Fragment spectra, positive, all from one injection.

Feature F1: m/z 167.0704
strong (>30%): 93.070 [C7H9+ loss of C2H2O3] 121.065 [C8H9O+ loss of CH2O2] 91.055 [C7H7+ loss of C2H4O3] 149.060 [C9H9O2+ loss of H2O] 79.055 [C6H7+ loss of C3H4O3] 95.050 [C6H7O+ loss of C3H4O2] 103.055 [C8H7+ loss of CH2O2 + H2O]
medium (5-30%): 107.049 [C7H7O+ loss of C2H4O2] 119.049 [C8H7O+ loss of CH4O2] 167.070 [precursor] 131.049 [C9H7O+ loss of 2 H2O] 81.034 [C5H5O+ loss of C4H6O2] 67.055 [C5H7+] 123.044 [C7H7O2+ loss of C2H4O] 55.019 [C3H3O+] 105.070 [C8H9+ loss of CH2O3] 105.034 [C7H5O+ loss of C2H6O2] 96.944
weak (<5%): 53.039 [C4H5+] 97.065 [C6H9O+ loss of C3H2O2] 77.039 [C6H5+ loss of C3H6O3] 109.065 [C7H9O+ loss of C2H2O2] 81.070 [C6H9+ loss of C3H2O3]
Assignment: Ion formula C9H11O3+; adduct and structure open. (p = 1.00).

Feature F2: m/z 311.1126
strong (>30%): 131.049 [C9H7O+] 149.060 [C9H9O2+]
medium (5-30%): 121.065 [C8H9O+] 93.070 [C7H9+] 123.044 [C7H7O2+] 167.070 [C9H11O3+] 91.055 [C7H7+] 103.055 [C8H7+] 69.034 [C4H5O+] 127.039 [C6H7O3+] 311.113 [precursor] 79.055 [C6H7+] 81.034 [C5H5O+] 107.049 [C7H7O+] 95.050 [C6H7O+] 85.029 [C4H5O2+]
weak (<5%): 97.029 [C5H5O2+]
Assignment: Ion formula C15H19O7+; adduct and structure open. (p = 1.00).
Possible structures for C15H22O9 [M+H-2H2O]+ (probability): 10% aucubin, OCC1=CC(O)C2C=COC(OC3OC(CO)C(O)C(O)C3O)C12; 4% OCC1=COC(OCC2OC(O)C(O)C(O)C2O)C2C=CC(O)C12; 86% not listed

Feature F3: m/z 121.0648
strong (>30%): 121.065 [precursor] 91.055 [C7H7+ loss of CH2O]
medium (5-30%): 95.049 [C6H7O+ loss of C2H2] 93.070 [C7H9+ loss of CO] 103.054 [C8H7+ loss of H2O] 53.039 [C4H5+ loss of C4H4O] 77.039 [C6H5+ loss of C2H4O]
weak (<5%): 55.019 [C3H3O+ loss of C5H6] 96.943 81.034 [C5H5O+ loss of C3H4] 105.045
Assignment: Ion formula C8H9O+; adduct and structure open. Class: Benzene and substituted derivatives. (p = 1.00).

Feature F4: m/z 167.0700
strong (>30%): 121.065 [C8H9O+ loss of CH2O2] 149.060 [C9H9O2+ loss of H2O]
medium (5-30%): 81.070 [C6H9+ loss of C3H2O3] 91.055 [C7H7+ loss of C2H4O3] 93.070 [C7H9+ loss of C2H2O3] 167.070 [precursor]
Assignment: Ion formula C9H11O3+; adduct and structure open. (p = 1.00).

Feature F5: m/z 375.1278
strong (>30%): 149.059 [C9H9O2+] 195.065 [C10H11O4+] 177.054 [C10H9O3+] 121.065 [C8H9O+]
medium (5-30%): 167.070 [C9H11O3+] 159.044 [C10H7O2+] 93.070 [C7H9+]
weak (<5%): 105.070 [C8H9+] 213.075 81.070 [C6H9+]
Assignment: C16H23O10+; most likely C16H22O10 as [M+H]+. No structure assigned. Class: Prenol lipids. (p = 0.93).
Possible structures for C16H22O10 [M+H]+ (probability): 24% Geniposidic acid, O=C(O)C1=COC(OC2OC(CO)C(O)C(O)C2O)C2C(CO)=CCC12; 7% Swertiamarin, C=CC1C(OC2OC(CO)C(O)C(O)C2O)OC=C2C(=O)OCCC21O; 69% not listed

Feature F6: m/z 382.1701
strong (>30%): 167.070 [C9H11O3+]
medium (5-30%): 149.059 [C9H9O2+] 121.065 [C8H9O+] 81.034 [C5H5O+]
weak (<5%): 107.049 [C7H7O+] 93.070 [C7H9+]
Assignment: C15H28NO10+; most likely C15H24O10 as [M+NH4]+. No structure assigned. Class: Prenol lipids. (p = 0.98).
Possible structures for C15H24O10 [M+NH4]+ (probability): 15% Harpagide, CC1(O)CC(O)C2(O)C=COC(OC3OC(CO)C(O)C(O)C3O)C12; 3% CC1(O)C(O)CC2(O)C=COC(OC3OC(CO)C(O)C(O)C3O)C21; 82% not listed

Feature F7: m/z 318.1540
strong (>30%): 85.029 [C4H5O2+] 121.065 [C8H9O+] 145.050 [C6H9O4+] 180.086 [C6H14NO5+]
medium (5-30%): 127.039 [C6H7O3+] 97.029 [C5H5O2+] 205.086 [C12H13O3+] 96.943 247.095 167.184 148.993
Assignment: Ion formula C14H24NO7+; adduct and structure open. Class: Organooxygen compounds. (p = 1.00).

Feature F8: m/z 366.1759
strong (>30%): 151.075 [C9H11O2+] 123.081 [C8H11O+]
medium (5-30%): 169.086 [C9H13O3+] 95.086 [C7H11+] 81.070 [C6H9+] 105.070 [C8H9+] 133.065 [C9H9O+] 81.034 [C5H5O+] 125.060 [C7H9O2+] 83.050 [C5H7O+] 93.070 [C7H9+]
weak (<5%): 109.065 [C7H9O+]
Assignment: C15H28NO9+; most likely C15H24O9 as [M+NH4]+. No structure assigned. Class: Prenol lipids. (p = 1.00).
Possible structures for C15H24O9 [M+NH4]+ (probability): 24% Ajugol, CC1(O)CC(O)C2C=COC(OC3OC(CO)C(O)C(O)C3O)C21; 9% CC1=COC(OC2OC(CO)C(O)C(O)C2O)C2C(O)CC(O)C12; 6% CC1CC(O)C2(O)C=COC(OC3OC(CO)C(O)C(O)C3O)C12; 4% OCC1=CCC2(O)CCOC(OC3OC(CO)C(O)C(O)C3O)C12; 57% not listed

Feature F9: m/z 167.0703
strong (>30%): 121.065 [C8H9O+ loss of CH2O2] 149.059 [C9H9O2+ loss of H2O]
medium (5-30%): 167.070 [precursor] 93.070 [C7H9+ loss of C2H2O3] 81.070 [C6H9+ loss of C3H2O3] 91.054 [C7H7+ loss of C2H4O3]
weak (<5%): 103.055 [C8H7+ loss of CH2O2 + H2O] 79.055 [C6H7+ loss of C3H4O3]
Assignment: Ion formula C9H11O3+; adduct and structure open. (p = 1.00).

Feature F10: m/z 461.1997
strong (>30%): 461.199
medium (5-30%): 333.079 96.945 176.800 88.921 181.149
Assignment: No annotation.

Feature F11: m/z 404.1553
strong (>30%): 207.065 [C11H11O4+] 225.076 [C11H13O5+] 175.039 [C10H7O3+]
medium (5-30%): 96.946 119.049 [C8H7O+] 147.044 [C9H7O2+]
Assignment: C17H26NO10+; most likely C17H22O10 as [M+NH4]+. No structure assigned. (p = 0.99).
Possible structures for C17H22O10 [M+NH4]+ (probability): 44% Sinapic acid O-glucoside, COc1cc(C=CC(=O)O)cc(OC)c1OC1OC(CO)C(O)C(O)C1O; 40% Sinapoylhexoside, COc1cc(C=CC(=O)OC2OC(CO)C(O)C(O)C2O)cc(OC)c1O; 16% not listed

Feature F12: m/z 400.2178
strong (>30%): 85.029 [C4H5O2+] 145.049 [C6H9O4+] 97.029 [C5H5O2+] 73.029 [C3H5O2+] 127.039 [C6H7O3+] 115.039 [C5H7O3+]
medium (5-30%): 163.060 [C6H11O5+] 69.034 [C4H5O+] 57.034 [C3H5O+] 251.149 [C11H23O6+] 109.029 [C6H5O2+] 295.103 61.029 [C2H5O2+] 259.081 133.050 [C5H9O4+]
weak (<5%): 91.039 [C3H7O3+] 99.045 [C5H7O2+] 241.071 96.941 87.044 [C4H7O2+]
Assignment: C16H34NO10+; most likely C16H30O10 as [M+NH4]+. No structure assigned. Class: Fatty Acyls. (p = 1.00).
Possible structures for C16H30O10 [M+NH4]+ (probability): 10% CC(C)CCOC1OC(COC2OCC(O)C(O)C2O)C(O)C(O)C1O; 8% CCCCCOC1OC(COC2OCC(O)C(O)C2O)C(O)C(O)C1O (in silico); 82% not listed

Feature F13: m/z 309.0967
strong (>30%): 147.044 [C9H7O2+]
medium (5-30%): 119.049 [C8H7O+] 291.086 81.034 [C5H5O+]
Assignment: Ion formula C15H17O7+; adduct and structure open. (p = 1.00).

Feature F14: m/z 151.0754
strong (>30%): 123.080 [C8H11O+ loss of CO]
medium (5-30%): 151.075 [precursor] 96.943
weak (<5%): 95.086 [C7H11+ loss of C2O2]
Assignment: Ion formula C9H11O2+; adduct and structure open. (p = 1.00).
Possible structures for C9H10O2 [M+H]+ (probability): 12% 3-methyl-5,6-dihydro-4H-1-benzofuran-2-one, CC1=C2CCCC=C2OC1=O; 88% not listed

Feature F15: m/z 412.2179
strong (>30%): 85.029 [C4H5O2+] 97.029 [C5H5O2+] 73.029 [C3H5O2+] 115.039 [C5H7O3+] 145.049 [C6H9O4+] 127.039 [C6H7O3+]
medium (5-30%): 69.034 [C4H5O+] 263.148 295.102 [C11H19O9+] 57.034 [C3H5O+] 163.060 [C6H11O5+] 245.138 109.029 [C6H5O2+] 61.029 [C2H5O2+] 241.070 259.082 96.942 71.050 [C4H7O+] 83.086 [C6H11+] 223.060 [C11H11O5+] 133.050 [C5H9O4+] 150.076 [C5H12NO4+] 227.127 139.075 [C8H11O2+] 81.034 [C5H5O+] 87.045 [C4H7O2+]
weak (<5%): 132.066 111.081
Assignment: Neutral formula C17H30O10 ([M+NH4]+); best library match 3-Hexenylvicianoside, SMILES CCC=CCCOC1OC(COC2OCC(O)C(O)C2O)C(O)C(O)C1O. Regioisomers cannot be ruled out by MS2. (Lipids and lipid-like molecules > Fatty Acyls).

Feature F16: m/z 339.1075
strong (>30%): 177.055 [C10H9O3+] 145.029 [C9H5O2+]
medium (5-30%): 321.097 [C16H17O7+ loss of H2O] 81.034 [C5H5O+] 339.109 [precursor] 117.034 [C8H5O+]
weak (<5%): 109.029 [C6H5O2+]
Assignment: Ion formula C16H19O8+; adduct and structure open. Class: Cinnamic acids and derivatives. (p = 1.00).

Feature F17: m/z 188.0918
strong (>30%): 84.045 [C4H6NO+]
medium (5-30%): 85.029 [C4H5O2+] 188.092 [precursor] 126.055 [C6H8NO2+ loss of C2H6O2] 96.945 61.029 [C2H5O2+] 128.070 [C6H10NO2+ loss of C2H4O2]
weak (<5%): 96.940
Assignment: Ion formula C8H14NO4+; adduct and structure open. (p = 1.00).

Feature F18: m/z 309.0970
strong (>30%): 163.039 [C9H7O3+]
medium (5-30%): 145.029 [C9H5O2+]
weak (<5%): 135.044 [C8H7O2+] 309.096 [precursor]
Assignment: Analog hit: Chlorogenic Acid | O=C(C=Cc1ccc(O)c(O)c1)OC1CC(O)(C(=O)O)CC(O)C1O | [M+H-H2O]+ | delta -27.9949 | -CO. (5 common, 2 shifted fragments) Ion formula C15H17O7+.

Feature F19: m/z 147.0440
strong (>30%): 119.049 [C8H7O+ loss of CO] 91.055 [C7H7+ loss of C2O2] 147.044 [precursor]
medium (5-30%): 96.942
Assignment: Ion formula C9H7O2+; adduct and structure open. (p = 1.00).

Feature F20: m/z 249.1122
strong (>30%): 249.112 [precursor]
medium (5-30%): 187.075 [C12H11O2+ loss of C2H6O2] 159.080 [C11H11O+ loss of C3H6O3] 131.086 [C10H11+] 204.078 [C12H12O3+•] 129.070 [C10H9+] 189.091 [C12H13O2+ loss of C2H4O2] 231.102 [C14H15O3+ loss of H2O] 157.065 [C11H9O+ loss of C3H8O3] 161.096 [C11H13O+ loss of C3H4O3] 171.081 [C12H11O+ loss of C2H6O3]
weak (<5%): 145.065 [C10H9O+] 128.062 [C10H8+•] 216.078 [C13H12O3+•] 141.070 [C11H9+] 144.057 [C10H8O+•] 199.075 [C13H11O2+ loss of CH6O2] 173.060 [C11H9O2+ loss of C3H8O2] 136.064 91.054 [C7H7+] 203.070 [C12H11O3+ loss of C2H6O] 96.942 170.072 [C12H10O+•] 143.085 [C11H11+] 221.117 [C13H17O3+ loss of CO] 117.980
Assignment: Ion formula C14H17O4+; adduct and structure open. (p = 1.00).

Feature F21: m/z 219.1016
strong (>30%): 189.091 [C12H13O2+ loss of CH2O] 219.101 [precursor] 174.067 [C11H10O2+•] 201.091 [C13H13O2+ loss of H2O]
medium (5-30%): 159.080 [C11H11O+ loss of C2H4O2] 131.085 [C10H11+ loss of C3H4O3] 129.070 [C10H9+ loss of C3H6O3] 141.070 [C11H9+ loss of C2H6O3] 96.941 169.065 [C12H9O+ loss of CH6O2] 157.065 [C11H9O+ loss of C2H6O2] 186.068 175.075 [C11H11O2+ loss of C2H4O] 133.101 [C10H13+ loss of C3H2O3] 158.072 191.107 [C12H15O2+ loss of CO]
Assignment: Ion formula C13H15O3+; adduct and structure open. (p = 1.00).

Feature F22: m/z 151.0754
strong (>30%): 123.081 [C8H11O+ loss of CO]
medium (5-30%): 151.075 [precursor] 95.086 [C7H11+ loss of C2O2]
Assignment: Ion formula C9H11O2+; adduct and structure open. (p = 1.00).
Possible structures for C9H10O2 [M+H]+ (probability): 12% 3-methyl-5,6-dihydro-4H-1-benzofuran-2-one, CC1=C2CCCC=C2OC1=O; 88% not listed
